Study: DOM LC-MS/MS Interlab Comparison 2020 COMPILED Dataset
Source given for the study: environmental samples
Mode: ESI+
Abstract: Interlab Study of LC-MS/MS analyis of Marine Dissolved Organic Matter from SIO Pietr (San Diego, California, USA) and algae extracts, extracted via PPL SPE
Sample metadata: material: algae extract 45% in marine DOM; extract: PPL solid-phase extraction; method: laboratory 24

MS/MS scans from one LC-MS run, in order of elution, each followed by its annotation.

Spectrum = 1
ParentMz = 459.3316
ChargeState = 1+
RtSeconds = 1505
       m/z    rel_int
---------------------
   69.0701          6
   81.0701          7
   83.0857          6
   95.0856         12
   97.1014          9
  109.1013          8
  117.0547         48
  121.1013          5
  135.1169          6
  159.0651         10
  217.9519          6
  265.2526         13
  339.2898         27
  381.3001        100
Ion C25H47O7+, likely [M+H]+ of C25H46O7; structure open.
Chance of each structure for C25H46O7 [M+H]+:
9% CCCCCCCCCCCCCCCC(CC(=O)OC(CO)COC(C)=O)OC(C)=O
91% other

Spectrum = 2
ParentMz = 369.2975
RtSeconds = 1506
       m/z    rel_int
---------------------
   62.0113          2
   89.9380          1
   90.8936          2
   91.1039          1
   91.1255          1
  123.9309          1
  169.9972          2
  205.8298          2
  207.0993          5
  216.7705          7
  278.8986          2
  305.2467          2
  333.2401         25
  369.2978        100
Unknown.

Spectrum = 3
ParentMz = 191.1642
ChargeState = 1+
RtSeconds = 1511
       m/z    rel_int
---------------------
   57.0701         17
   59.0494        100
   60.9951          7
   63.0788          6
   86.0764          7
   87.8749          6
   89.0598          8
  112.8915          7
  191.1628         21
Ion C10H23O3+, likely [M+H]+ of C10H22O3; structure open.

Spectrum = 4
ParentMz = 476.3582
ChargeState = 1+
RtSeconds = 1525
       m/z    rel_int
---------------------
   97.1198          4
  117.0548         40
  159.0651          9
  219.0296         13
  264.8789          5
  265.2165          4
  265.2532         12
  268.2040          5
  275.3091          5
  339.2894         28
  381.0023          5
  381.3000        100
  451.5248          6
Ion C25H50NO7+, likely [M+NH4]+ of C25H46O7; structure open.
Chance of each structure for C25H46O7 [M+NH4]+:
9% CCCCCCCCCCCCCCCC(CC(=O)OC(CO)COC(C)=O)OC(C)=O
91% other

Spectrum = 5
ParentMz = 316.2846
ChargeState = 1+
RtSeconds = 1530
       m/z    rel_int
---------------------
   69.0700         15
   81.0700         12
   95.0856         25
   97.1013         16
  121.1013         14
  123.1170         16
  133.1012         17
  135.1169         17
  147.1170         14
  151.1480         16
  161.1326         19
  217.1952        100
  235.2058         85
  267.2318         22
Ion C18H38NO3+, likely [M+NH4]+ of C18H34O3; structure open. Class: Fatty Acyls.

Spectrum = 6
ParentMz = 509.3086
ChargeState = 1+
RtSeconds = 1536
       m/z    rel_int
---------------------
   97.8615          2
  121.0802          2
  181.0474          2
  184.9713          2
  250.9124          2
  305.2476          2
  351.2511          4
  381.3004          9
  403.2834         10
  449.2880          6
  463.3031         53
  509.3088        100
Ion C26H46NaO8+, likely [M+Na]+ of C26H46O8; structure open.

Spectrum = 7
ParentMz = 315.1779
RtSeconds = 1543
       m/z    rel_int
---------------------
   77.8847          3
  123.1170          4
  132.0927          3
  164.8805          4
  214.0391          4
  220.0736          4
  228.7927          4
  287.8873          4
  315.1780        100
Unassigned.

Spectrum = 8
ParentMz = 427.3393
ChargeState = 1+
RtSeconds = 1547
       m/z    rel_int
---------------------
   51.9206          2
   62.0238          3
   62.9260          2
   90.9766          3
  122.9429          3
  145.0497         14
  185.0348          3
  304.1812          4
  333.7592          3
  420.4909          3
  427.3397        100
No annotation.

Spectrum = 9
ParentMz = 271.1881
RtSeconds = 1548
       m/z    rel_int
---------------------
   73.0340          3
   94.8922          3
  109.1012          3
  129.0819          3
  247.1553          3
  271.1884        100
Not annotated.

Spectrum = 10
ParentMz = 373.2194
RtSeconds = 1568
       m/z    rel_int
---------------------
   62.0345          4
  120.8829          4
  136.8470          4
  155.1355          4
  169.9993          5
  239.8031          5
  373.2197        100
Not annotated.

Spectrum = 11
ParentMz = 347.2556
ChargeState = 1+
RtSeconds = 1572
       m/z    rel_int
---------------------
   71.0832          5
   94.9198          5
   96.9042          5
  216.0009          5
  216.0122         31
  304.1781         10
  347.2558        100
No confident match or formula.

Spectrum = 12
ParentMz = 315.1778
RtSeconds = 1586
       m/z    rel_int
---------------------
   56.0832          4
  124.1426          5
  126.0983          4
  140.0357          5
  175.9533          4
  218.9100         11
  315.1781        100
No annotation.

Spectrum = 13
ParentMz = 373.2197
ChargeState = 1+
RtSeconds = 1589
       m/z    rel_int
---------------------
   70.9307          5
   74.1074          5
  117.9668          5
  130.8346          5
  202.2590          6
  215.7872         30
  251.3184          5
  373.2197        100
Not annotated.

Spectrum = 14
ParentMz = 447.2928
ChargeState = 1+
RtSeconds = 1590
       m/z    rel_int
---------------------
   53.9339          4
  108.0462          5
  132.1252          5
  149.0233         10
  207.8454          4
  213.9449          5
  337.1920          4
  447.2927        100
Unknown.

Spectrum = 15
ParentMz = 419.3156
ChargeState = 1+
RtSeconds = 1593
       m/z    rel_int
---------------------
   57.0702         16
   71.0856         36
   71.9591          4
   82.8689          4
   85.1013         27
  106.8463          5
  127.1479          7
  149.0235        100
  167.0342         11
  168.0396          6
Precursor ion composition C26H43O4+; no structure assigned.

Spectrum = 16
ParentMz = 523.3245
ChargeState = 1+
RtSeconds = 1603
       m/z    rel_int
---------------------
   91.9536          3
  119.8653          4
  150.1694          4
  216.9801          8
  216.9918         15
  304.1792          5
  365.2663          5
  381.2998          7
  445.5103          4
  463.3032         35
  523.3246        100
Ion C27H48NaO8+, likely [M+Na]+ of C27H48O8; structure open.
Chance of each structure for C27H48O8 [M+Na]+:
15% 2,3-diacetyloxypropyl 12-acetyloxyoctadecanoate, CCCCCCC(CCCCCCCCCCC(=O)OCC(COC(C)=O)OC(C)=O)OC(C)=O
6% CCCCCCCC(CCCCCCCCCC(=O)OCC(COC(C)=O)OC(C)=O)OC(C)=O
4% 2,3-diacetyloxypropyl 3-acetyloxyoctadecanoate, CCCCCCCCCCCCCCCC(CC(=O)OCC(COC(C)=O)OC(C)=O)OC(C)=O
3% 1,3-diacetyloxypropan-2-yl 9-acetyloxyoctadecanoate, CCCCCCCCCC(CCCCCCCC(=O)OC(COC(C)=O)COC(C)=O)OC(C)=O
72% other

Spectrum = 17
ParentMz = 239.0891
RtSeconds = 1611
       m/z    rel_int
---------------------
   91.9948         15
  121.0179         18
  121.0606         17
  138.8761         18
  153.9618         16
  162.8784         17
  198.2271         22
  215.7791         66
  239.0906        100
Unknown.

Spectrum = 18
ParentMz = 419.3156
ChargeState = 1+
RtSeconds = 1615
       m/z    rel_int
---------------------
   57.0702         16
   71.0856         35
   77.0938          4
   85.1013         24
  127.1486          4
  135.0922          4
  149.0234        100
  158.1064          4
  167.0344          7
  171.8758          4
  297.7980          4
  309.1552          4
Formula only (level 4): ion C26H43O4+; adduct uncertain.

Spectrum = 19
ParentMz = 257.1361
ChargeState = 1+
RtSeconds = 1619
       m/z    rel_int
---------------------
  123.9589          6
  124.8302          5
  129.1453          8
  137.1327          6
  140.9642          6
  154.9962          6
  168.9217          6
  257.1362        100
No confident match or formula.

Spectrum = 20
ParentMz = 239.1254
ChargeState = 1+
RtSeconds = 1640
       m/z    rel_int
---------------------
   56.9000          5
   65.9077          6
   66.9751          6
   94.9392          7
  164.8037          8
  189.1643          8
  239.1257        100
Not annotated.

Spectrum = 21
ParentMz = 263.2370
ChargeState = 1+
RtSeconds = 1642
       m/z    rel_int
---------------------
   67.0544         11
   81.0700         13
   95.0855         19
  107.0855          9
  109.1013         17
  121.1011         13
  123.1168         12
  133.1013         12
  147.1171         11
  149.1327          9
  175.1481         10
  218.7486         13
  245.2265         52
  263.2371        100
Composition C18H31O+; not identified further. Class: Fatty Acyls.

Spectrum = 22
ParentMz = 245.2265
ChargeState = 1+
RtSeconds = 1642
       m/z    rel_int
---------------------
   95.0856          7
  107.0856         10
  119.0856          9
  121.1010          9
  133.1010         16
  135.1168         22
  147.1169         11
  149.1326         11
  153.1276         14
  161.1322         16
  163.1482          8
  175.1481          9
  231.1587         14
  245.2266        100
Composition C18H29+; not identified further.
Chance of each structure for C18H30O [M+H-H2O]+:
25% octadeca-7,9,12,15-tetraen-6-ol, CCC=CCC=CCC=CC=CC(O)CCCCC
6% octadeca-3,6,10,12-tetraen-9-ol, CCC=CCC=CCC(O)C=CC=CCCCCC
4% octadeca-4,6,9,12-tetraen-3-ol, CCCCCC=CCC=CCC=CC=CC(O)CC
65% other

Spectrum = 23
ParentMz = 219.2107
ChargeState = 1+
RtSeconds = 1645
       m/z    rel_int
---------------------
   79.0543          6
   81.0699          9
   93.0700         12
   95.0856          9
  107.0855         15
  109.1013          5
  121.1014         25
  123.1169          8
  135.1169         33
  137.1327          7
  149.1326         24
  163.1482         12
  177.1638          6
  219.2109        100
Composition C16H27+; not identified further.

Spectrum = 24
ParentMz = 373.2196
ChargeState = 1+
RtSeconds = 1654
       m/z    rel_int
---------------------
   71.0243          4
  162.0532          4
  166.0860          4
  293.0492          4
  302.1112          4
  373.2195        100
Unknown.

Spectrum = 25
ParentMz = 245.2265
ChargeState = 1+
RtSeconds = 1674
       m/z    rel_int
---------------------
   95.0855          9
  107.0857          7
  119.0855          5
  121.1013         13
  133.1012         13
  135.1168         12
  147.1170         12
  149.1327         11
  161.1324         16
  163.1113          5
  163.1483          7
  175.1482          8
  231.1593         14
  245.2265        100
Composition C18H29+; not identified further.
Chance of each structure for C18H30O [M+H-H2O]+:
40% octadeca-7,9,12,15-tetraen-6-ol, CCC=CCC=CCC=CC=CC(O)CCCCC
6% octadeca-3,6,10,12-tetraen-9-ol, CCC=CCC=CCC(O)C=CC=CCCCCC
4% octadeca-4,6,9,12-tetraen-3-ol, CCCCCC=CCC=CCC=CC=CC(O)CC
50% other

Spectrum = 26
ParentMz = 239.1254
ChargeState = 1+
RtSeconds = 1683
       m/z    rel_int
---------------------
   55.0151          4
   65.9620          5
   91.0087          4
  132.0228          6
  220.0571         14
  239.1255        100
No annotation.

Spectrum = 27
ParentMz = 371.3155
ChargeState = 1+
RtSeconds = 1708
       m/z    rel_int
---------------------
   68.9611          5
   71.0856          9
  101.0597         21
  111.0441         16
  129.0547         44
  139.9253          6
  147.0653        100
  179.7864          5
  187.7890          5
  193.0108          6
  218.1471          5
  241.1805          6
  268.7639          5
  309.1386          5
Formula C22H42O4, ion [M+H]+. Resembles Di(2-ethylhexyl) adipate (CCCCC(CC)COC(=O)CCCCC(=O)OCC(CC)CCCC) but not peak for peak; possibly an isomer.

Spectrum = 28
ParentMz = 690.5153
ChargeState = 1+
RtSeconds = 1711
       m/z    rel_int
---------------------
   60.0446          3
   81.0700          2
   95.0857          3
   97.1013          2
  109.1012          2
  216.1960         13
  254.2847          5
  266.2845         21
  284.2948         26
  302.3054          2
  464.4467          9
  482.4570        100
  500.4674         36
Composition C37H72NO10+; not identified further. Class: Sphingolipids.

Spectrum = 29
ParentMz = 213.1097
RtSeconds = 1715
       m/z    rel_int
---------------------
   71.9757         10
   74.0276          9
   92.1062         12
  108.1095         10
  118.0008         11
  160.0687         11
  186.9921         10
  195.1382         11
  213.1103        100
Unknown.

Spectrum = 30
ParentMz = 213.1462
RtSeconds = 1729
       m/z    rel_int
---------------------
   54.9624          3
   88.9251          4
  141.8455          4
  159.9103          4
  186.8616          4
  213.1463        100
No annotation.
